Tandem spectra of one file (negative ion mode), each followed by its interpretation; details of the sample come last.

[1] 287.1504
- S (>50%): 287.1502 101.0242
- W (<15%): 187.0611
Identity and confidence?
Tentative composition C14H23O6-. Collision energy 10.
Peak formulas, by exact mass: 101.0242 = C4H5O3- (C10H18O3 lost); 187.0611 = C8H11O5- (C6H12O lost); 287.1502 = C14H23O6- (precursor)

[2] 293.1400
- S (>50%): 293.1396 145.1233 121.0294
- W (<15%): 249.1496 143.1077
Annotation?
C16H21O5-; most likely C16H22O5 as [M-H]-. No structure assigned. Class: Benzene and substituted derivatives. Collision energy 20.
Peak formulas, by exact mass: 121.0294 = C7H5O2- (C9H16O3 lost); 143.1077 = C8H15O2- (C8H6O3 lost); 145.1233 = C8H17O2- (C8H4O3 lost); 249.1496 = C15H21O3- (CO2 lost); 293.1396 = C16H21O5- (precursor)
Structure candidates for C16H22O5 [M-H]-, most likely first: Mono(2-ethyl-5-hydroxyhexyl)phthalate, CCC(CCC(C)O)COC(=O)c1ccccc1C(=O)O 0.30; something else 0.70

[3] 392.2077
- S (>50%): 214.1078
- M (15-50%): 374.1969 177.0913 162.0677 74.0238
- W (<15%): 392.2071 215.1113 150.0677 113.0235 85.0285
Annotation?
The ion is C21H30NO6-. Class: Carboxylic acids and derivatives. Collision energy 30.
Peak formulas, by exact mass: 74.0238 = C2H4NO2-; 85.0285 = C4H5O2-; 113.0235 = C5H5O3-; 150.0677 = C9H10O2-•; 162.0677 = C10H10O2-•; 177.0913 = C11H13O2-; 214.1078 = C10H16NO4- (C11H14O2 lost); 374.1969 = C21H28NO5- (H2O lost); 392.2071 = C21H30NO6- (precursor)

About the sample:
Species named by the depositors: Homo sapiens
Title: Recurrent unidentified spectra of human urine (consensus spectra)
